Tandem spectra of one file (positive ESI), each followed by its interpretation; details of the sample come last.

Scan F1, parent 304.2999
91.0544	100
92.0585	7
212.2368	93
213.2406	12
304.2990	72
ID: [M]+ of C21H38N: Benzododecinium, CCCCCCCCCCCC[N+](C)(C)Cc1ccccc1, or an isomer much like it. Class: Benzene and substituted derivatives. Estimated probability 0.95. Observed at 6.4 min.
Ranked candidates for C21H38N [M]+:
- Benzododecinium, CCCCCCCCCCCC[N+](C)(C)Cc1ccccc1, p=0.95
- none of these, p=0.05

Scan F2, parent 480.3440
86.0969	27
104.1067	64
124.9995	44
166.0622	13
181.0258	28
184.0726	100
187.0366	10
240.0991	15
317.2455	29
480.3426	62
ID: Level 3: C24H50NO6P | [M+H]+ | LPC O-16:1 or isomer. Double-bond position and branching are not determined. Observed at 6.8 min.

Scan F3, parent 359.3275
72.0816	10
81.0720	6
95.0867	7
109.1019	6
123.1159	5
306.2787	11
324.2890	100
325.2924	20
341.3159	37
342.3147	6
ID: C20H43N2O3+; most likely C20H42N2O3 as [M+H]+. No structure assigned. Estimated probability 0.96. Observed at 5.0 min.
Ranked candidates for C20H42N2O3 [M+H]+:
- NCCCCNC(=O)CCCCCCCCC(O)CCCCCCO (in silico), p=0.09
- NCCCCNC(=O)CCCCCCCC(O)CCCCCCCO (in silico), p=0.07
- none of these, p=0.84

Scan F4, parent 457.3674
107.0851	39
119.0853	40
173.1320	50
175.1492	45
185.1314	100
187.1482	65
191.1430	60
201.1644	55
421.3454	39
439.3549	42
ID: Ion formula C30H49O3+; adduct and structure open. Estimated probability 1.00. Observed at 6.1 min.

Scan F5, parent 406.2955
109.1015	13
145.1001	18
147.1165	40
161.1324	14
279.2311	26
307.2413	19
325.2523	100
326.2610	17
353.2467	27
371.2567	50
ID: C24H40NO4+; most likely C24H36O4 as [M+NH4]+. No structure assigned. Class: Steroids and steroid derivatives. Estimated probability 0.94. Observed at 5.8 min.
Ranked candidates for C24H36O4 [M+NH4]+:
- 3,12-Diketocholanic acid, CC(CCC(=O)O)C1CCC2C3CCC4CC(=O)CCC4(C)C3CC(=O)C12C, p=0.45
- 3,7-Diketocholanic acid, CC(CCC(=O)O)C1CCC2C3C(=O)CC4CC(=O)CCC4(C)C3CCC12C, p=0.07
- none of these, p=0.48

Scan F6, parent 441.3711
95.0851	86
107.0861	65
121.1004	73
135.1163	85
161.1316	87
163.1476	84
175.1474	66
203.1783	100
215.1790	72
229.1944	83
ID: Ion formula C30H49O2+; adduct and structure open. Class: Prenol lipids. Estimated probability 1.00. Observed at 7.4 min.

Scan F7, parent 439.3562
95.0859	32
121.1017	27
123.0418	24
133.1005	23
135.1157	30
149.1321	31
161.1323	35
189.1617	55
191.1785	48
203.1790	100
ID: Ion formula C30H47O2+; adduct and structure open. Estimated probability 1.00. Observed at 7.9 min.
Ranked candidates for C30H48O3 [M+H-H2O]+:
- Oleanolic acid, CC1(C)CCC2(C(=O)O)CCC3(C)C(=CCC4C5(C)CCC(O)C(C)(C)C5CCC43C)C2C1, p=0.07
- Pyrocincholic acid methyl ester, COC(=O)C12CCC3=C(CCC4C3(C)CCC3C(C)(C)C(O)CCC43C)C1CC(C)(C)CC2, p=0.03
- none of these, p=0.90

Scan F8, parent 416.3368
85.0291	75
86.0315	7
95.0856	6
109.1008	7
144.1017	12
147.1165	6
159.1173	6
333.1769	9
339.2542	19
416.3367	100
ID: acylcarnitine; CAR 16:0;O; C23H45NO5; [M+H]+. Observed at 5.4 min.

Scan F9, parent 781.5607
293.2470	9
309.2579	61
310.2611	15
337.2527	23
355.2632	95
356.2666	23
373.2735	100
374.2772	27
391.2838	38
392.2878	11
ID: Ion formula C48H77O8+; adduct and structure open. Class: Steroids and steroid derivatives. Estimated probability 1.00. Observed at 5.8 min.

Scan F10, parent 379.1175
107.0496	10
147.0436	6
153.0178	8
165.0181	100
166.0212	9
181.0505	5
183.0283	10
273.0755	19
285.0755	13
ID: C22H19O6+; most likely C22H18O6 as [M+H]+. No structure assigned. Class: Diarylheptanoids. Estimated probability 0.96. Observed at 5.5 min.
Ranked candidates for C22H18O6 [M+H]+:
- Phelligrin A, O=C1CC(c2ccc(O)cc2)Oc2cc(O)c(Cc3ccccc3O)c(O)c21, p=0.11
- none of these, p=0.89

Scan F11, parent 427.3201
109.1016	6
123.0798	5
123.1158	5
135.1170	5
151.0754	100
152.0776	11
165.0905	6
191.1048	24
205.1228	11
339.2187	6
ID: Tentative composition C28H43O3+. Class: Prenol lipids. Estimated probability 0.82. Observed at 7.2 min.
Ranked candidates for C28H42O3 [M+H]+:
- 13'-Hydroxy-gamma-tocotrienol, CC(=CCCC(C)=CCCC(C)=CCCC1(C)CCc2cc(O)c(C)c(C)c2O1)CO, p=0.30
- none of these, p=0.70

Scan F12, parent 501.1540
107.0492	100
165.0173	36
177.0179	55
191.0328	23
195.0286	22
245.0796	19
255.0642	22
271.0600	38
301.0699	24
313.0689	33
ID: C29H25O8+; most likely C29H24O8 as [M+H]+. No structure assigned. Class: Diarylheptanoids. Estimated probability 0.93. Observed at 5.6 min.
Ranked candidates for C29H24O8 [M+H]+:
- gericudranin D, O=C1c2c(O)c(Cc3ccc(O)cc3)c(O)c(Cc3ccc(O)cc3)c2OC(c2ccc(O)cc2)C1O, p=0.13
- none of these, p=0.87

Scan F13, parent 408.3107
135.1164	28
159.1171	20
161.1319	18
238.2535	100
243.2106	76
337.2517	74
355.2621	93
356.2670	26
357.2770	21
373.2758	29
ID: Ion formula C24H42NO4+; adduct and structure open. Estimated probability 1.00. Observed at 6.1 min.

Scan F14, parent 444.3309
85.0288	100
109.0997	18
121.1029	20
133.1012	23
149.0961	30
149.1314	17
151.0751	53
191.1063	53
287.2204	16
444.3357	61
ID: Level 3: CAR 17:1;O2 | C24H45NO6 | [M+H]+. The places of the oxygens and of any double bond are not determined. Observed at 5.9 min.

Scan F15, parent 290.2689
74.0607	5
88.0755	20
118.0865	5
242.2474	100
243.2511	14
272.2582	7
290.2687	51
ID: Tentative composition C16H36NO3+. Estimated probability 0.50. Observed at 5.4 min.
Ranked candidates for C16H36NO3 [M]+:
- dodecyl-hydroxy-bis(2-hydroxyethyl)azanium, CCCCCCCCCCCC[N+](O)(CCO)CCO, p=0.43
- none of these, p=0.57

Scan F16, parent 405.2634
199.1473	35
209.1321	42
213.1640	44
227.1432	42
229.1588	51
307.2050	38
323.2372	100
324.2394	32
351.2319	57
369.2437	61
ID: Level 3: related to the [M+H-H2O]+ ion of 3-alpha-7-beta-12-keto, CC(CCC(=O)O)C1CCC2C3C(O)CC4CC(O)CCC4(C)C3CC(=O)C12C, with +O (+15.9949 Da). Ion formula C24H37O5+. The link is tentative. Observed at 4.8 min.

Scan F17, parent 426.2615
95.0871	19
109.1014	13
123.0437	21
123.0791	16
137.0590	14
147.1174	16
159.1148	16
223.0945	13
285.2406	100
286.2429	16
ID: Fragments are those of a lysophosphatidylethanolamine. Mass fits LPE 14:0, C19H40NO7P, as [M+H]+. Observed at 6.0 min.

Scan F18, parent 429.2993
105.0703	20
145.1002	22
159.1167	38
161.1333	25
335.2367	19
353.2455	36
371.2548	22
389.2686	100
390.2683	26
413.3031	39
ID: Ion formula C27H41O4+; adduct and structure open. Estimated probability 0.94. Observed at 5.3 min.

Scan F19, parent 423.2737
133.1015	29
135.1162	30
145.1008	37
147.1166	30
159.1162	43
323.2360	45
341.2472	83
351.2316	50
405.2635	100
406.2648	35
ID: C24H39O6+; most likely C24H38O6 as [M+H]+. No structure assigned. Estimated probability 0.93. Observed at 5.2 min.

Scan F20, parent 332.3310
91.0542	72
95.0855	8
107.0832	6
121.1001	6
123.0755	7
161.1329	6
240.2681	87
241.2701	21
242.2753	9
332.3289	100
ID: [M]+ of C23H42N: Benzyl-dimethyl-tetradecylammonium, CCCCCCCCCCCCCC[N+](C)(C)Cc1ccccc1, or an isomer much like it. Class: Benzene and substituted derivatives. Estimated probability 0.94. Observed at 7.0 min.
Ranked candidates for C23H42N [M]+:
- Benzyl-dimethyl-tetradecylammonium, CCCCCCCCCCCCCC[N+](C)(C)Cc1ccccc1, p=0.94
- none of these, p=0.06

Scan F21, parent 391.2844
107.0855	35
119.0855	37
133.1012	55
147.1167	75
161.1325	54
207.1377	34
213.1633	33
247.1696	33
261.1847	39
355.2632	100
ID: C24H40O5, seen as [M+H-H2O]+. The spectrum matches cholic acid, CC(CCC(=O)O)C1CCC2C3C(O)CC4CC(O)CCC4(C)C3CC(O)C12C (MSI level 2). Could also be Muricholic acid (CC(CCC(=O)O)C1CCC2C3C(O)C(O)C4CC(O)CCC4(C)C3CCC12C). Observed at 4.8 min.

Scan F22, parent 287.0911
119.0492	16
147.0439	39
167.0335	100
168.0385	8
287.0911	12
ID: [M+H]+ of Sakuranetin (C16H14O5); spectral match. COc1cc(O)c2c(c1)OC(c1ccc(O)cc1)CC2=O Regioisomers cannot be ruled out by MS2. Observed at 5.3 min.

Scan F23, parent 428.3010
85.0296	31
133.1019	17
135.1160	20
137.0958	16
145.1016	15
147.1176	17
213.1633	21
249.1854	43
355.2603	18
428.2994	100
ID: Level 3: CAR 16:2;O2 | C23H41NO6 | [M+H]+. Observed at 5.1 min.

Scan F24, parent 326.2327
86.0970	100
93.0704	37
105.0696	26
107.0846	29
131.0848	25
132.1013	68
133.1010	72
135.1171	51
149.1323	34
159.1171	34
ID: Ion formula C18H32NO4+; adduct and structure open. Class: Carboxylic acids and derivatives. Estimated probability 1.00. Observed at 4.9 min.
Ranked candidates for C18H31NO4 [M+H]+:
- N-<9,10-dihydrojasmonoyl>-(S)-isoleucine, CCCCCC1C(=O)CCC1CC(=O)NC(C(=O)O)C(C)CC, p=0.21
- none of these, p=0.79

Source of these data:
Source: Mus musculus
Mass spectrometer: maXis
Preparation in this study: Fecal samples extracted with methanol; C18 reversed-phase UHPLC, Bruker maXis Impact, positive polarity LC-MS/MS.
Material: feces
Method: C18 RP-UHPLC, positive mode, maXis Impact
Extract: methanol
Title: SEED Mouse Fecal
Tags: mouse, fecal, SEED
